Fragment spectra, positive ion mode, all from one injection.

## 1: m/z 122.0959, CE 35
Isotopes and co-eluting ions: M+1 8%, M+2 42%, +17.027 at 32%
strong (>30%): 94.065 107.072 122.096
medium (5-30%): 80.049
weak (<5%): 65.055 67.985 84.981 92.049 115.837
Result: Composition C8H12N+; not identified further. tR 3.3 min.
Fragment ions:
- 80.049 C5H6N+ (C3H6 lost)
- 92.049 C6H6N+ (C2H6 lost)
- 94.065 C6H8N+ (C2H4 lost)
- 107.072 C7H9N+•
- 122.096 C8H12N+ (precursor)

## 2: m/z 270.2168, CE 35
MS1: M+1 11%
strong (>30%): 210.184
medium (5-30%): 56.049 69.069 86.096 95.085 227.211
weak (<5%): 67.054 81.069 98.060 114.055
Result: Ion C14H28N3O2+, likely [M+H]+ of C14H27N3O2; structure open. tR 3.2 min.
Fragment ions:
- 56.049 C3H6N+
- 69.069 C5H9+
- 81.069 C6H9+
- 86.096 C5H12N+
- 95.085 C7H11+
- 114.055 C5H8NO2+
- 210.184 C13H24NO+ (CH4N2O lost)
- 227.211 C13H27N2O+ (HNCO lost)

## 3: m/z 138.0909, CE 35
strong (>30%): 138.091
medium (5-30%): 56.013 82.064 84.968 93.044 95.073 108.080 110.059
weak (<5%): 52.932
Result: Composition C8H12NO+; not identified further. tR 3.4 min.
Fragment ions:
- 56.013 C2H2NO+ (C6H10 lost)
- 82.064 C5H8N+ (C3H4O lost)
- 108.080 C7H10N+ (CH2O lost)
- 110.059 C6H8NO+ (C2H4 lost)
- 138.091 C8H12NO+ (precursor)
Chance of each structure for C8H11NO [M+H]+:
- 0.05 o-phenetidine, CCOc1ccccc1N
- 0.04 p-phenetidine, CCOc1ccc(N)cc1
- 0.03 CC1C(=O)C2C1C=CN2C (in silico)
- 0.88 none of these

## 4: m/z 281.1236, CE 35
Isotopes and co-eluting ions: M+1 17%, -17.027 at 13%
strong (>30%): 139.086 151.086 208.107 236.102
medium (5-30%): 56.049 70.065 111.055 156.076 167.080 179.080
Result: Ion C12H17N4O4+, likely [M+H]+ of C12H16N4O4; structure open. Class: Carboxylic acids and derivatives. tR 3.6 min.
Fragment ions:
- 56.049 C3H6N+
- 70.065 C4H8N+
- 111.055 C5H7N2O+
- 139.086 C7H11N2O+
- 151.086 C8H11N2O+
- 156.076 C6H10N3O2+
- 167.080 C8H11N2O2+
- 179.080 C9H11N2O2+
- 208.107 C10H14N3O2+ (C2H3NO2 lost)
- 236.102 C11H14N3O3+ (CH3NO lost)
Chance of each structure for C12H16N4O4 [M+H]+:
- 0.13 O=C1CN(C2CCC2N2CC(=O)NC(=O)C2)CC(=O)N1
- 0.87 none of these

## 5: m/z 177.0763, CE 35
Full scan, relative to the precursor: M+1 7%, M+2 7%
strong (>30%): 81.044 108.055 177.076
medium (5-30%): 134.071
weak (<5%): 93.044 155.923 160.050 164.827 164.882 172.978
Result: Composition C8H9N4O+; not identified further. tR 3.5 min.
Fragment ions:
- 81.044 C4H5N2+ (C4H4N2O lost)
- 93.044 C5H5N2+ (C3H4N2O lost)
- 108.055 C5H6N3+ (C3H3NO lost)
- 134.071 C7H8N3+ (HNCO lost)
- 160.050 C8H6N3O+ (NH3 lost)
- 177.076 C8H9N4O+ (precursor)

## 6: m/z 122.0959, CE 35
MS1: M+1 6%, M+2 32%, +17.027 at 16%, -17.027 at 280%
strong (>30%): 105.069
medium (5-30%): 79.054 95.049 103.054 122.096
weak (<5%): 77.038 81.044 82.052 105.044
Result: Phenethylamine, C8H11N, [M+H]+, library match (level 2). SMILES NCCc1ccccc1. (Benzenoids > Benzene and substituted derivatives). tR 3.6 min.
Fragment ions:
- 77.038 C6H5+ phenyl
- 79.054 C6H7+ (C2H5N lost)
- 105.069 C8H9+ (NH3 lost)
- 122.096 C8H12N+ (precursor)

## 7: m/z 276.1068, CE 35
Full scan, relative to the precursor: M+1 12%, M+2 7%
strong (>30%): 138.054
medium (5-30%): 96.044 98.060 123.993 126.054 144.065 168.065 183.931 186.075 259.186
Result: Composition C11H18NO7+; not identified further. Class: Organooxygen compounds. tR 3.4 min.
Fragment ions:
- 96.044 C5H6NO+
- 98.060 C5H8NO+
- 126.054 C6H8NO2+
- 138.054 C7H8NO2+
- 144.065 C6H10NO3+
- 168.065 C8H10NO3+
- 186.075 C8H12NO4+ (C3H6O3 lost)

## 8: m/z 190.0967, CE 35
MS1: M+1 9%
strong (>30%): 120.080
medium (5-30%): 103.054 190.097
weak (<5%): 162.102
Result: Ion C10H12N3O+, likely [M+H]+ of C10H11N3O; structure open. tR 3.3 min.
Fragment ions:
- 103.054 C8H7+ (C2H5N3O lost)
- 120.080 C8H10N+ (C2H2N2O lost)
- 190.097 C10H12N3O+ (precursor)
Chance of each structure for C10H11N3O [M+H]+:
- 0.13 2-amino-4-benzyl-1,4-dihydroimidazol-5-one, NC1=NC(Cc2ccccc2)C(=O)N1
- 0.87 none of these

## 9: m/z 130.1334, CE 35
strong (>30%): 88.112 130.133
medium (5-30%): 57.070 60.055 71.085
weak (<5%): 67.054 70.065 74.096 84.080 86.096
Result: Ion C6H16N3+, likely [M+H]+ of C6H15N3; structure open. Class: Organonitrogen compounds. tR 3.2 min.
Fragment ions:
- 57.070 C4H9+ (C2H7N3 lost)
- 71.085 C5H11+ (CH5N3 lost)
- 74.096 C4H12N+ (C2H4N2 lost)
- 86.096 C5H12N+ (CH4N2 lost)
- 88.112 C5H14N+ (CH2N2 lost)
- 130.133 C6H16N3+ (precursor)
Chance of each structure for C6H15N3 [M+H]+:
- 0.06 2-pentylguanidine, CCCCCN=C(N)N
- 0.05 2-(3-methylbutyl)guanidine, CC(C)CCN=C(N)N
- 0.89 none of these

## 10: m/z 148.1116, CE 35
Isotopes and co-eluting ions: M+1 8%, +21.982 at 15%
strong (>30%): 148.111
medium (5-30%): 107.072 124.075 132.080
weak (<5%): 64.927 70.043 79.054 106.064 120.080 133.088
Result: Composition C10H14N+; not identified further. tR 3.2 min.
Fragment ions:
- 79.054 C6H7+ (C4H7N lost)
- 106.064 C7H8N+ (C3H6 lost)
- 107.072 C7H9N+•
- 120.080 C8H10N+ (C2H4 lost)
- 132.080 C9H10N+ (CH4 lost)
- 148.111 C10H14N+ (precursor)

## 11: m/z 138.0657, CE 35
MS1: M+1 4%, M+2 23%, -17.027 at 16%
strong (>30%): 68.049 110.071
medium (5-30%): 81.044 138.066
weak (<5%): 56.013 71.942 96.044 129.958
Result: Composition C6H8N3O+; not identified further. tR 3.5 min.
Fragment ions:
- 56.013 C2H2NO+ (C4H6N2 lost)
- 68.049 C4H6N+ (C2H2N2O lost)
- 81.044 C4H5N2+ (C2H3NO lost)
- 110.071 C5H8N3+ (CO lost)
- 138.066 C6H8N3O+ (precursor)

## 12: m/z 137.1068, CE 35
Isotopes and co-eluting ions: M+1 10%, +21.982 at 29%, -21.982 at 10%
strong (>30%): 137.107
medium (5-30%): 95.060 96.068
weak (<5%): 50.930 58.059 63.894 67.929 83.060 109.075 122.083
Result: Composition C8H13N2+; not identified further. tR 3.3 min.
Fragment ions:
- 83.060 C4H7N2+ (C4H6 lost)
- 95.060 C5H7N2+ (C3H6 lost)
- 109.075 C6H9N2+ (C2H4 lost)
- 137.107 C8H13N2+ (precursor)

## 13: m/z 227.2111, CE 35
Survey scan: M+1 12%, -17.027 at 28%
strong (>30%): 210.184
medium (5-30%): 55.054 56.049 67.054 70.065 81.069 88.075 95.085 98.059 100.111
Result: Composition C13H27N2O+; not identified further. tR 3.2 min.
Fragment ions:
- 55.054 C4H7+
- 56.049 C3H6N+
- 67.054 C5H7+
- 70.065 C4H8N+
- 81.069 C6H9+
- 88.075 C4H10NO+
- 95.085 C7H11+
- 98.059 C5H8NO+
- 100.111 C6H14N+
- 210.184 C13H24NO+ (NH3 lost)

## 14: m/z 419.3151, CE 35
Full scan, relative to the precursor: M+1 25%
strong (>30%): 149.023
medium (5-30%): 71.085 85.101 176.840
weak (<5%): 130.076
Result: Composition C26H43O4+; not identified further. Class: Benzene and substituted derivatives. tR 3.2 min.
Fragment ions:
- 71.085 C5H11+
- 85.101 C6H13+
- 149.023 C8H5O3+
Chance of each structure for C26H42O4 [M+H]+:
- 0.30 Diisononyl phthalate, CC(C)CCCCCCOC(=O)c1ccccc1C(=O)OCCCCCCC(C)C
- 0.06 Maxacalcitol, C=C1C(=CC=C2CCCC3(C)C2CCC3C(C)OCCC(C)(C)O)CC(O)CC1O
- 0.64 none of these

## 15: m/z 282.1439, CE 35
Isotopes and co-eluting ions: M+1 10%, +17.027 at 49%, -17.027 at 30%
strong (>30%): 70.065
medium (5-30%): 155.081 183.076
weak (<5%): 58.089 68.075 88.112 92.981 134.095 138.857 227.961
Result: Tentative composition C13H20N3O4+. tR 3.5 min.
Fragment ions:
- 70.065 C4H8N+
- 88.112 C5H14N+
- 155.081 C7H11N2O2+
- 183.076 C8H11N2O3+ (C5H9NO lost)

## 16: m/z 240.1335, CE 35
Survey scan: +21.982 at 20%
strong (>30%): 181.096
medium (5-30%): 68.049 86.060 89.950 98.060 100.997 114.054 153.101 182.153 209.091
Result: Ion C11H18N3O3+, likely [M+H]+ of C11H17N3O3; structure open. Class: Carboxylic acids and derivatives. tR 3.2 min.
Fragment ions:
- 68.049 C4H6N+
- 86.060 C4H8NO+
- 98.060 C5H8NO+
- 100.997 C2HN2O3+
- 114.054 C5H8NO2+
- 153.101 C8H13N2O+ (C3H5NO2 lost)
- 181.096 C9H13N2O2+ (C2H5NO lost)
- 209.091 C10H13N2O3+ (CH5N lost)

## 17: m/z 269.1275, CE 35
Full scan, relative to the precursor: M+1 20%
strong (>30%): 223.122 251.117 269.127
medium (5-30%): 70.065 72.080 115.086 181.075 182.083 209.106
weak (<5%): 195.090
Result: Ion C16H17N2O2+, likely [M+H]+ of C16H16N2O2; structure open. tR 3.5 min.
Fragment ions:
- 70.065 C4H8N+
- 72.080 C4H10N+
- 115.086 C5H11N2O+
- 181.075 C12H9N2+ (C4H8O2 lost)
- 182.083 C12H10N2+•
- 195.090 C13H11N2+ (C3H6O2 lost)
- 209.106 C14H13N2+ (C2H4O2 lost)
- 223.122 C15H15N2+ (CH2O2 lost)
- 251.117 C16H15N2O+ (H2O lost)
- 269.127 C16H17N2O2+ (precursor)
Chance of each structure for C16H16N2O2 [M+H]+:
- 0.12 O=C(O)CCCCc1nccc2c1[nH]c1ccccc12 (in silico)
- 0.06 CC(CC(=O)O)Cc1nccc2c1[nH]c1ccccc12 (in silico)
- 0.82 none of these

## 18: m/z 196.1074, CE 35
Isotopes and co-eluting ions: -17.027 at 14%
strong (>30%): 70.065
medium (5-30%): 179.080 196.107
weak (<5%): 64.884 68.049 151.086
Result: Composition C9H14N3O2+; not identified further. tR 3.3 min.
Fragment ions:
- 70.065 C4H8N+
- 151.086 C8H11N2O+ (CH3NO lost)
- 179.080 C9H11N2O2+ (NH3 lost)
- 196.107 C9H14N3O2+ (precursor)

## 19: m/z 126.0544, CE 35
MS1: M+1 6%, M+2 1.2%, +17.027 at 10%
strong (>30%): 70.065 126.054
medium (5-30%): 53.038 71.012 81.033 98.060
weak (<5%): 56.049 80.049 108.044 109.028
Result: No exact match. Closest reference: 3-Methylglutaconic acid, CC(=CC(=O)O)CC(=O)O ([M+H-H2O]+ 127.0390), shifted by -0.9840 (+HN -O). Ion formula C6H8NO2+. The link is tentative. tR 3.3 min.
Fragment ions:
- 53.038 C4H5+ (C2H3NO2 lost)
- 56.049 C3H6N+ (C3H2O2 lost)
- 70.065 C4H8N+ (C2O2 lost)
- 80.049 C5H6N+ (CH2O2 lost)
- 81.033 C5H5O+ (CH3NO lost)
- 98.060 C5H8NO+ (CO lost)
- 108.044 C6H6NO+ (H2O lost)
- 109.028 C6H5O2+ (NH3 lost)
- 126.054 C6H8NO2+ (precursor)

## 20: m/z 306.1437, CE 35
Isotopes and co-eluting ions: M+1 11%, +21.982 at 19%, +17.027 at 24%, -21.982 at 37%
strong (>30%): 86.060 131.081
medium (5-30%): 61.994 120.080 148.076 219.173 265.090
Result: Ion C15H20N3O4+, likely [M+H]+ of C15H19N3O4; structure open. tR 3.3 min.
Fragment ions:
- 86.060 C4H8NO+
- 120.080 C8H10N+
- 131.081 C5H11N2O2+
Chance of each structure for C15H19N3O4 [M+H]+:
- 0.12 NC(=O)C1CC(O)CN1C(=O)C(Cc1ccccc1)NC=O (in silico)
- 0.88 none of these

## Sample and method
Species: Homo sapiens
MS platform: Obitrap ID-X Tribrid
Sample: method: HILIC, positive ESI, metabolomics; material: tibial bone; clinical group: deceased body donor; decomposition stage: Skeletonised; time: 834 days post-mortem
Title: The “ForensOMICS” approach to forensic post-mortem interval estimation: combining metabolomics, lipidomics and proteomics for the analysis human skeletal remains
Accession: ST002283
